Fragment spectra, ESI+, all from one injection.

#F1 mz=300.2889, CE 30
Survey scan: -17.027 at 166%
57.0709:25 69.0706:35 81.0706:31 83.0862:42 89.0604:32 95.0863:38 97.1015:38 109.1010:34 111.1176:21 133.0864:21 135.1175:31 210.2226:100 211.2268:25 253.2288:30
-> Composition C18H38NO2+; not identified further. Estimated probability 0.99. Eluted at 933 s.
Fragment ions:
- 57.0709 C4H9+
- 69.0706 C5H9+
- 81.0706 C6H9+
- 83.0862 C6H11+
- 95.0863 C7H11+
- 97.1015 C7H13+
- 109.1010 C8H13+ (loss of C10H25NO2)
- 111.1176 C8H15+ (loss of C10H23NO2)
- 135.1175 C10H15+ (loss of C8H23NO2)
- 210.2226 C14H28N+ (loss of C4H10O2)

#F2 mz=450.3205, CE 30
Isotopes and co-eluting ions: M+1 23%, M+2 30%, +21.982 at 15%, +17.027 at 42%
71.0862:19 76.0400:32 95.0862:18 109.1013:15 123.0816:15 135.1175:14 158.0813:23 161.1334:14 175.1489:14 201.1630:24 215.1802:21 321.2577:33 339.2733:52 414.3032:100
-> [M+H]+ of C26H43NO5: Glycoursodeoxycholic acid, CC(CCC(=O)NCC(=O)O)C1CCC2C3C(O)CC4CC(O)CCC4(C)C3CCC12C, or an isomer much like it. Class: Steroids and steroid derivatives. Estimated probability 0.94. Eluted at 929 s.
Possible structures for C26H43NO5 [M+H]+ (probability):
- glycodeoxycholic acid, CC(CCC(=O)NCC(=O)O)C1CCC2C3CCC4CC(O)CCC4(C)C3CC(O)C12C 30%
- Glycoursodeoxycholic acid, CC(CCC(=O)NCC(=O)O)C1CCC2C3C(O)CC4CC(O)CCC4(C)C3CCC12C 11%
- something else 59%
Fragment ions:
- 71.0862 C5H11+
- 76.0400 C2H6NO2+
- 95.0862 C7H11+
- 109.1013 C8H13+
- 123.0816 C8H11O+
- 135.1175 C10H15+
- 158.0813 C7H12NO3+
- 161.1334 C12H17+
- 175.1489 C13H19+
- 215.1802 C16H23+
- 414.3032 C26H40NO3+ (loss of 2 H2O)

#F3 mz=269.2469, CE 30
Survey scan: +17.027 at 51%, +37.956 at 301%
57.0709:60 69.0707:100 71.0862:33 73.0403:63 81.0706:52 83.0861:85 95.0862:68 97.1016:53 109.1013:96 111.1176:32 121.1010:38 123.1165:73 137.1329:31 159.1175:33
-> Composition C17H33O2+; not identified further. Estimated probability 1.00. Eluted at 949 s.
Fragment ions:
- 57.0709 C4H9+
- 69.0707 C5H9+
- 71.0862 C5H11+ (loss of C12H22O2)
- 81.0706 C6H9+ (loss of C11H24O2)
- 83.0861 C6H11+ (loss of C11H22O2)
- 95.0862 C7H11+ (loss of C10H22O2)
- 97.1016 C7H13+ (loss of C10H20O2)
- 109.1013 C8H13+ (loss of C9H20O2)
- 111.1176 C8H15+ (loss of C9H18O2)
- 121.1010 C9H13+ (loss of C8H20O2)
- 123.1165 C9H15+ (loss of C8H18O2)
- 137.1329 C10H17+ (loss of C7H16O2)

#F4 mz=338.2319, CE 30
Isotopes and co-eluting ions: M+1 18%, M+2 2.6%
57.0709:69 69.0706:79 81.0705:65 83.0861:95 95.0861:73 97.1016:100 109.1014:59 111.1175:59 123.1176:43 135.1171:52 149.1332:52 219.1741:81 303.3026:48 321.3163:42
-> Composition C19H32NO4+; not identified further. Estimated probability 0.99. Eluted at 940 s.
Fragment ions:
- 57.0709 C4H9+
- 69.0706 C5H9+
- 81.0705 C6H9+
- 83.0861 C6H11+
- 95.0861 C7H11+
- 97.1016 C7H13+
- 109.1014 C8H13+
- 111.1175 C8H15+
- 123.1176 C9H15+
- 135.1171 C10H15+
- 149.1332 C11H17+ (loss of C8H15NO4)

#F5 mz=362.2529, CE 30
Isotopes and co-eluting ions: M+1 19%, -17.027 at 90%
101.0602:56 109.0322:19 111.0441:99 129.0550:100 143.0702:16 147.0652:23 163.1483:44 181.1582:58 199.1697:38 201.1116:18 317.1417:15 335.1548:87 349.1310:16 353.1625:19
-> C18H36NO6+; most likely C18H32O6 as [M+NH4]+. No structure assigned. Class: Fatty Acyls. Estimated probability 0.94. Eluted at 908 s.
Possible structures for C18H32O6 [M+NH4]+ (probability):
- O=C(O)CCCCCCCCCCCOC(=O)CCCCC(=O)O (in silico) 9%
- CCCCCCCCCCC(OC(=O)CCCCC(=O)O)C(=O)O (in silico) 3%
- something else 88%
Fragment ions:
- 101.0602 C5H9O2+
- 111.0441 C6H7O2+
- 129.0550 C6H9O3+
- 143.0702 C7H11O3+
- 147.0652 C6H11O4+
- 163.1483 C12H19+ (loss of C6H17NO6)
- 199.1697 C12H23O2+ (loss of C6H13NO4)

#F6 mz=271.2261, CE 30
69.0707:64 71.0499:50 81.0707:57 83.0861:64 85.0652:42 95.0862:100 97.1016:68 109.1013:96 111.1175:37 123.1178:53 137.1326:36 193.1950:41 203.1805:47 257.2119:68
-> Composition C16H31O3+; not identified further. Class: Fatty Acyls. Estimated probability 1.00. Eluted at 923 s.
Fragment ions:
- 69.0707 C5H9+
- 71.0499 C4H7O+
- 81.0707 C6H9+ (loss of C10H22O3)
- 83.0861 C6H11+ (loss of C10H20O3)
- 85.0652 C5H9O+ (loss of C11H22O2)
- 95.0862 C7H11+ (loss of C9H20O3)
- 97.1016 C7H13+ (loss of C9H18O3)
- 109.1013 C8H13+ (loss of C8H18O3)
- 111.1175 C8H15+ (loss of C8H16O3)
- 123.1178 C9H15+ (loss of C7H16O3)
- 137.1326 C10H17+ (loss of C6H14O3)
- 193.1950 C14H25+ (loss of C2H6O3)
- 203.1805 C15H23+ (loss of CH8O3)
- 257.2119 C15H29O3+ (loss of CH2)

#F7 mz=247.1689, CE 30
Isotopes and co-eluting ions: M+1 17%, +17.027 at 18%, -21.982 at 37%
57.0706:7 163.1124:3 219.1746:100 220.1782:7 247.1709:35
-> Composition C16H23O2+; not identified further. Estimated probability 0.99. Eluted at 939 s.
Possible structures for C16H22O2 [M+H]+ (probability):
- CC(C)(C)c1cc(C=O)c(C(C)(C)C)cc1C=O (in silico) 11%
- something else 89%
Fragment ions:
- 57.0706 C4H9+ (loss of C12H14O2)
- 219.1746 C15H23O+ (loss of CO)
- 247.1709 C16H23O2+ precursor

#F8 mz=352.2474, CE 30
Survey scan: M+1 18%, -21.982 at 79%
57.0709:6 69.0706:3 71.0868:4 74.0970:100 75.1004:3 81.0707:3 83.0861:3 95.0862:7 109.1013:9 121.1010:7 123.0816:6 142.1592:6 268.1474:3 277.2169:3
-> Composition C20H34NO4+; not identified further. Estimated probability 1.00. Eluted at 936 s.
Fragment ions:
- 57.0709 C4H9+
- 74.0970 C4H12N+
- 95.0862 C7H11+
- 109.1013 C8H13+
- 121.1010 C9H13+
- 123.0816 C8H11O+
- 142.1592 C9H20N+

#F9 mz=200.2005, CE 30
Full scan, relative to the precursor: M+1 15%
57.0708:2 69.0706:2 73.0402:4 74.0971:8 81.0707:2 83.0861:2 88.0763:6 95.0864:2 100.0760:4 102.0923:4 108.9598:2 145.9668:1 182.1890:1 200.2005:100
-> Composition C12H26NO+; not identified further. Estimated probability 0.93. Eluted at 944 s.
Fragment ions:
- 57.0708 C4H9+ (loss of C8H17NO)
- 69.0706 C5H9+ (loss of C7H17NO)
- 74.0971 C4H12N+ (loss of C8H14O)
- 81.0707 C6H9+ (loss of C6H17NO)
- 83.0861 C6H11+ (loss of C6H15NO)
- 88.0763 C4H10NO+ (loss of C8H16)
- 95.0864 C7H11+ (loss of C5H15NO)
- 100.0760 C5H10NO+ (loss of C7H16)
- 102.0923 C5H12NO+ (loss of C7H14)
- 200.2005 C12H26NO+ precursor

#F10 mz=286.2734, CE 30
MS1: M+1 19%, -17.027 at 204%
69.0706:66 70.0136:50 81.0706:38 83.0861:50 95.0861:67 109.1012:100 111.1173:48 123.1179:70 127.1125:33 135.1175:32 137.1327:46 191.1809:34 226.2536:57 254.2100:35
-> Composition C17H36NO2+; not identified further. Estimated probability 0.99. Eluted at 942 s.
Fragment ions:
- 69.0706 C5H9+
- 81.0706 C6H9+
- 83.0861 C6H11+
- 95.0861 C7H11+ (loss of C10H25NO2)
- 109.1012 C8H13+ (loss of C9H23NO2)
- 111.1173 C8H15+ (loss of C9H21NO2)
- 123.1179 C9H15+ (loss of C8H21NO2)
- 127.1125 C8H15O+ (loss of C9H21NO)
- 135.1175 C10H15+ (loss of C7H21NO2)
- 137.1327 C10H17+ (loss of C7H19NO2)
- 191.1809 C14H23+ (loss of C3H13NO2)
- 226.2536 C15H32N+ (loss of C2H4O2)

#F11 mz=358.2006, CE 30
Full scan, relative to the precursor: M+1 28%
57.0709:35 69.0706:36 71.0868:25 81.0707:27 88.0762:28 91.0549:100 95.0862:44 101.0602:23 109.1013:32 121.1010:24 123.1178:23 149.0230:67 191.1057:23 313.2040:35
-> Composition C21H28NO4+; not identified further. Estimated probability 0.98. Eluted at 936 s.
Fragment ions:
- 57.0709 C4H9+
- 69.0706 C5H9+
- 71.0868 C5H11+
- 81.0707 C6H9+
- 91.0549 C7H7+
- 95.0862 C7H11+
- 101.0602 C5H9O2+
- 109.1013 C8H13+
- 121.1010 C9H13+
- 123.1178 C9H15+
- 149.0230 C8H5O3+
- 313.2040 C20H27NO2+•

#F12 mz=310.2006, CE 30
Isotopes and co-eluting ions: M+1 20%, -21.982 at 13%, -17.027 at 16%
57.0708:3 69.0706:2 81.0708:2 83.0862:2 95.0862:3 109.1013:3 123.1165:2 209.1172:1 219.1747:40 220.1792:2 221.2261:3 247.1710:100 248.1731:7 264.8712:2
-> C17H28NO4+; most likely C17H24O4 as [M+NH4]+. No structure assigned. Estimated probability 0.96. Eluted at 947 s.
Fragment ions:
- 219.1747 C15H23O+ (loss of C2H5NO3)
- 247.1710 C16H23O2+ (loss of CH5NO2)

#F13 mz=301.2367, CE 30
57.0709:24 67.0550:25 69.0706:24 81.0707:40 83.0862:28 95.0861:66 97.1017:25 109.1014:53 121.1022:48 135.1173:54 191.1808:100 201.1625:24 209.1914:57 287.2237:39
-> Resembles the [M+H]+ spectrum of MG 18:1 (m/z 357.2999); the precursor differs by -C4H8. So [M+H]+ of C17H32O4. The formula is firmer than the structure. Eluted at 929 s.
Fragment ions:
- 57.0709 C4H9+
- 67.0550 C5H7+
- 69.0706 C5H9+
- 81.0707 C6H9+
- 83.0862 C6H11+
- 95.0861 C7H11+
- 97.1017 C7H13+
- 109.1014 C8H13+ (loss of C9H20O4)
- 121.1022 C9H13+ (loss of C8H20O4)
- 135.1173 C10H15+ (loss of C7H18O4)
- 191.1808 C14H23+ (loss of C3H10O4)
- 209.1914 C14H25O+ (loss of C3H8O3)

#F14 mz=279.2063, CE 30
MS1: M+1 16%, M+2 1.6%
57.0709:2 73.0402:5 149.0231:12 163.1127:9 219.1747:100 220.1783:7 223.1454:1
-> C16H27N2O2+; most likely C16H26N2O2 as [M+H]+. No structure assigned. Class: Benzene and substituted derivatives. Estimated probability 0.97. Eluted at 921 s.
Possible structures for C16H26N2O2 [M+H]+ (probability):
- (3,5-ditert-butyl-4-hydroxyphenyl)methylurea, CC(C)(C)c1cc(CNC(N)=O)cc(C(C)(C)C)c1O 30%
- CN(Cc1cc(C(C)(C)C)c(O)c(C(C)(C)C)c1)N=O (in silico) 9%
- something else 61%
Fragment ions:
- 73.0402 C2H5N2O+
- 163.1127 C11H15O+ (loss of C5H12N2O)
- 219.1747 C15H23O+ (loss of CH4N2O)

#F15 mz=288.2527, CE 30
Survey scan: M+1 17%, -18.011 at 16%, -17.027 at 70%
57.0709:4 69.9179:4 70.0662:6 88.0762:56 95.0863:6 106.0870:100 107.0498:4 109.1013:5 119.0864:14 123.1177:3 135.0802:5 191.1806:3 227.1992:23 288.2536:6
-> Putatively Lauryl diethanolamide (C16H33NO3, [M+H]+): CCCCCCCCCCCC(=O)N(CCO)CCO Chain, branch and double-bond positions are not determined. Class: Lipids and lipid-like molecules / Fatty Acyls. Eluted at 930 s.
Fragment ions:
- 70.0662 C4H8N+
- 88.0762 C4H10NO+
- 95.0863 C7H11+ (loss of C9H23NO3)
- 106.0870 C4H12NO2+ (loss of C12H22O)
- 109.1013 C8H13+ (loss of C8H21NO3)
- 288.2536 C16H34NO3+ precursor

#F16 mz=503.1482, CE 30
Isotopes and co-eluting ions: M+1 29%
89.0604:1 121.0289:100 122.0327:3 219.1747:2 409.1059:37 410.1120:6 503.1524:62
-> No confident match or formula. Eluted at 950 s.

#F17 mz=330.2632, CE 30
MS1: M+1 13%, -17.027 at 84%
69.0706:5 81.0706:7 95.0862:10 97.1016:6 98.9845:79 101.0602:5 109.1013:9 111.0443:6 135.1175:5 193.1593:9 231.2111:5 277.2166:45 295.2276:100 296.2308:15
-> C18H36NO4+; most likely C18H32O4 as [M+NH4]+. No structure assigned. Estimated probability 0.92. Eluted at 901 s.
Fragment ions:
- 69.0706 C5H9+
- 81.0706 C6H9+
- 95.0862 C7H11+
- 97.1016 C7H13+
- 101.0602 C5H9O2+
- 109.1013 C8H13+
- 111.0443 C6H7O2+
- 135.1175 C10H15+ (loss of C8H21NO4)
- 231.2111 C17H27+ (loss of CH9NO4)
- 277.2166 C18H29O2+ (loss of 2 H2O + NH3)
- 295.2276 C18H31O3+ (loss of H2O + NH3)

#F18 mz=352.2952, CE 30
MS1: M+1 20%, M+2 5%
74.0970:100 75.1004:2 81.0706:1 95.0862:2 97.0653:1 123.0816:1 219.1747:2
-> Ion C20H38N3O2+; neutral C20H37N3O2, RDBE 4; structure open. Eluted at 916 s.
Fragment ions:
- 74.0970 C4H12N+

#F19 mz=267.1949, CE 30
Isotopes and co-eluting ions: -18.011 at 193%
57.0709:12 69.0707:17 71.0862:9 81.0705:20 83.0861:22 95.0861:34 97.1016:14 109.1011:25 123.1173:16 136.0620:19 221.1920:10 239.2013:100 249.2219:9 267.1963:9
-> Composition C16H27O3+; not identified further. Estimated probability 1.00. Eluted at 916 s.
Fragment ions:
- 57.0709 C4H9+
- 69.0707 C5H9+ (loss of C11H18O3)
- 71.0862 C5H11+ (loss of C11H16O3)
- 81.0705 C6H9+ (loss of C10H18O3)
- 83.0861 C6H11+ (loss of C10H16O3)
- 95.0861 C7H11+ (loss of C9H16O3)
- 97.1016 C7H13+ (loss of C9H14O3)
- 109.1011 C8H13+ (loss of C8H14O3)
- 123.1173 C9H15+ (loss of C7H12O3)
- 239.2013 C15H27O2+ (loss of CO)
- 267.1963 C16H27O3+ precursor

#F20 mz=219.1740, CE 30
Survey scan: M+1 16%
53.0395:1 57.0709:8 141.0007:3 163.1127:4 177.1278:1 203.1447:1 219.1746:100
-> C15H23O+; most likely C15H22O as [M+H]+. No structure assigned. Estimated probability 0.96. Eluted at 919 s.
Possible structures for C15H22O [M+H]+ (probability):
- 3,5-Di-tert-butylbenzaldehyde, CC(C)(C)c1cc(C=O)cc(C(C)(C)C)c1 13%
- something else 87%
Fragment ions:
- 53.0395 C4H5+ (loss of C11H18O)
- 57.0709 C4H9+ (loss of C11H14O)
- 163.1127 C11H15O+ (loss of C4H8)
- 177.1278 C12H17O+ (loss of C3H6)
- 203.1447 C14H19O+ (loss of CH4)
- 219.1746 C15H23O+ precursor

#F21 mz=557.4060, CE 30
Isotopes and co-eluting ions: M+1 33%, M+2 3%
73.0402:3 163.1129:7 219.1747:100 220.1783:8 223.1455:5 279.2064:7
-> Composition C32H53N4O4+; not identified further. Class: Benzene and substituted derivatives. Estimated probability 0.97. Eluted at 916 s.
Possible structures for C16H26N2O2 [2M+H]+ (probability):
- (3,5-ditert-butyl-4-hydroxyphenyl)methylurea, CC(C)(C)c1cc(CNC(N)=O)cc(C(C)(C)C)c1O 29%
- CN(Cc1cc(C(C)(C)C)c(O)c(C(C)(C)C)c1)N=O (in silico) 10%
- something else 61%
Fragment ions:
- 163.1129 C11H15O+
- 219.1747 C15H23O+
- 223.1455 C12H19N2O2+

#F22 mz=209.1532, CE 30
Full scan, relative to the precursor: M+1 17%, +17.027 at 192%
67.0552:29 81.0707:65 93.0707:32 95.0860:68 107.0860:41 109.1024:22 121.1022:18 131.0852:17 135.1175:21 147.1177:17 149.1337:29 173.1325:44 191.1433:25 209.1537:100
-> Composition C13H21O2+; not identified further. Estimated probability 1.00. Eluted at 937 s.
Fragment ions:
- 67.0552 C5H7+ (loss of C8H14O2)
- 81.0707 C6H9+ (loss of C7H12O2)
- 93.0707 C7H9+ (loss of C6H12O2)
- 95.0860 C7H11+ (loss of C6H10O2)
- 107.0860 C8H11+ (loss of C5H10O2)
- 109.1024 C8H13+ (loss of C5H8O2)
- 121.1022 C9H13+ (loss of C4H8O2)
- 131.0852 C10H11+ (loss of C3H10O2)
- 135.1175 C10H15+ (loss of C3H6O2)
- 147.1177 C11H15+ (loss of C2H6O2)
- 149.1337 C11H17+ (loss of C2H4O2)
- 173.1325 C13H17+ (loss of 2 H2O)
- 191.1433 C13H19O+ (loss of H2O)
- 209.1537 C13H21O2+ precursor

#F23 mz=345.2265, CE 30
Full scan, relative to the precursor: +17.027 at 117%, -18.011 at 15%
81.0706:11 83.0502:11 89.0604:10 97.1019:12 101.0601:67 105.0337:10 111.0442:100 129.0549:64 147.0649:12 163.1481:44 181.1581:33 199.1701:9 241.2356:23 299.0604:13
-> C18H33O6+; most likely C18H32O6 as [M+H]+. No structure assigned. Estimated probability 0.95. Eluted at 909 s.
Possible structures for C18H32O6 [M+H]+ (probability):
- O=C(O)CCCCCCCCCCCOC(=O)CCCCC(=O)O (in silico) 12%
- something else 88%
Fragment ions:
- 81.0706 C6H9+
- 83.0502 C5H7O+
- 89.0604 C4H9O2+
- 97.1019 C7H13+
- 101.0601 C5H9O2+
- 105.0337 C7H5O+
- 111.0442 C6H7O2+
- 129.0549 C6H9O3+
- 147.0649 C6H11O4+ (loss of C12H22O2)
- 163.1481 C12H19+ (loss of C6H14O6)
- 199.1701 C12H23O2+ (loss of C6H10O4)

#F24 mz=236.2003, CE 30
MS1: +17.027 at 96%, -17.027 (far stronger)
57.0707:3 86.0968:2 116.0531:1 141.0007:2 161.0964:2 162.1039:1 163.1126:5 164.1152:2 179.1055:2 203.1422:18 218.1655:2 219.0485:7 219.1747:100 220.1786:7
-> Composition C15H26NO+; not identified further. Estimated probability 1.00. Eluted at 950 s.
Possible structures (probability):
- 2-(aminomethyl)-3,5-ditert-butyl-phenol, CC(C)(C)c1cc(O)c(CN)c(C(C)(C)C)c1 as [M+H]+ 24%
- 3,5-Di-tert-butylbenzaldehyde, CC(C)(C)c1cc(C=O)cc(C(C)(C)C)c1 as [M+NH4]+ 21%
- 4-(aminomethyl)-2,6-ditert-butylphenol, CC(C)(C)c1cc(CN)cc(C(C)(C)C)c1O as [M+H]+ 10%
- something else 45%
Fragment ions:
- 163.1126 C11H15O+ (loss of C4H11N)
- 219.1747 C15H23O+ (loss of NH3)

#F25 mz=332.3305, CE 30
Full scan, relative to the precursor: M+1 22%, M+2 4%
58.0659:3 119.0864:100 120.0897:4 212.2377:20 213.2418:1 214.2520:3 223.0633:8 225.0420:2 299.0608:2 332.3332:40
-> Composition C23H42N+; not identified further. Class: Benzene and substituted derivatives. Estimated probability 1.00. Eluted at 917 s.
Fragment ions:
- 119.0864 C9H11+
- 212.2377 C14H30N+ (loss of C9H12)
- 332.3332 C23H42N+ precursor

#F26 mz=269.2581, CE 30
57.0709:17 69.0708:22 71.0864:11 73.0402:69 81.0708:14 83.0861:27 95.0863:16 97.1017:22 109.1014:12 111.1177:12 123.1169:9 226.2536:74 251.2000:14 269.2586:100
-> C16H33N2O+; most likely C16H32N2O as [M+H]+. No structure assigned. Estimated probability 0.73. Eluted at 905 s.
Fragment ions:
- 57.0709 C4H9+
- 69.0708 C5H9+
- 71.0864 C5H11+ (loss of C11H22N2O)
- 73.0402 C2H5N2O+ (loss of C14H28)
- 81.0708 C6H9+ (loss of C10H24N2O)
- 83.0861 C6H11+ (loss of C10H22N2O)
- 95.0863 C7H11+ (loss of C9H22N2O)
- 97.1017 C7H13+ (loss of C9H20N2O)
- 109.1014 C8H13+ (loss of C8H20N2O)
- 111.1177 C8H15+ (loss of C8H18N2O)
- 123.1169 C9H15+ (loss of C7H18N2O)
- 226.2536 C15H32N+ (loss of HNCO)
- 269.2586 C16H33N2O+ precursor

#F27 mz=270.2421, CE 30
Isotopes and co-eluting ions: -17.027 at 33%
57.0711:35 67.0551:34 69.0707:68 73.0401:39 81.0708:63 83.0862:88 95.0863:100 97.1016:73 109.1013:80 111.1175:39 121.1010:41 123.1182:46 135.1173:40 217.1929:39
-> Composition C16H32NO2+; not identified further. Estimated probability 0.99. Eluted at 903 s.
Fragment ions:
- 57.0711 C4H9+
- 67.0551 C5H7+
- 69.0707 C5H9+
- 81.0708 C6H9+ (loss of C10H23NO2)
- 83.0862 C6H11+ (loss of C10H21NO2)
- 95.0863 C7H11+ (loss of C9H21NO2)
- 97.1016 C7H13+ (loss of C9H19NO2)
- 109.1013 C8H13+ (loss of C8H19NO2)
- 111.1175 C8H15+ (loss of C8H17NO2)
- 121.1010 C9H13+ (loss of C7H19NO2)
- 123.1182 C9H15+ (loss of C7H17NO2)
- 135.1173 C10H15+ (loss of C6H17NO2)

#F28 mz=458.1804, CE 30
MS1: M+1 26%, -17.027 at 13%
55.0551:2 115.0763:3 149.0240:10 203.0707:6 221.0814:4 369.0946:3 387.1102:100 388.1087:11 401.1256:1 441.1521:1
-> Tentative composition C24H28NO8+. Estimated probability 0.83. Eluted at 925 s.
Fragment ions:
- 149.0240 C8H5O3+
- 203.0707 C12H11O3+
- 221.0814 C12H13O4+
- 387.1102 C20H19O8+ (loss of C4H9N)

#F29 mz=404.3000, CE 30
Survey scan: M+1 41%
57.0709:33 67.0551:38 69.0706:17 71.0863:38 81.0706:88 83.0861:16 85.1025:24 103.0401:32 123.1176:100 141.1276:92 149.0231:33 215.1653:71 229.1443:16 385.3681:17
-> C21H42NO6+; most likely C21H38O6 as [M+NH4]+. No structure assigned. Estimated probability 0.96. Eluted at 949 s.
Fragment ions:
- 57.0709 C4H9+
- 67.0551 C5H7+
- 69.0706 C5H9+
- 71.0863 C5H11+
- 81.0706 C6H9+
- 83.0861 C6H11+
- 85.1025 C6H13+
- 103.0401 C4H7O3+
- 123.1176 C9H15+
- 141.1276 C9H17O+
- 149.0231 C8H5O3+
- 215.1653 C12H23O3+ (loss of C9H19NO3)
- 229.1443 C12H21O4+ (loss of C9H21NO2)

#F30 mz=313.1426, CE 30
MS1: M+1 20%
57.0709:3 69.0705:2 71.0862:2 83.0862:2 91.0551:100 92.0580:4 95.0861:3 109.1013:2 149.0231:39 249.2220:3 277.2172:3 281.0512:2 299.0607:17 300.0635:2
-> [M+H]+ of C19H20O4: Benzyl butyl phthalate, CCCCOC(=O)c1ccccc1C(=O)OCc1ccccc1, or an isomer much like it. Class: Benzene and substituted derivatives. Estimated probability 0.92. Eluted at 945 s.
Possible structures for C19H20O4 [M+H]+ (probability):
- Benzyl butyl phthalate, CCCCOC(=O)c1ccccc1C(=O)OCc1ccccc1 92%
- something else 8%
Fragment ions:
- 91.0551 C7H7+
- 149.0231 C8H5O3+ (loss of C11H16O)

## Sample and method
Source: Homo sapiens
MS platform: Agilent 6545 QTOF
Strain: MDA-MB-231
Extract: 80% methanol
Material: breast cancer cells
Genotype: KDM2B knockdown (shKDM2B)
This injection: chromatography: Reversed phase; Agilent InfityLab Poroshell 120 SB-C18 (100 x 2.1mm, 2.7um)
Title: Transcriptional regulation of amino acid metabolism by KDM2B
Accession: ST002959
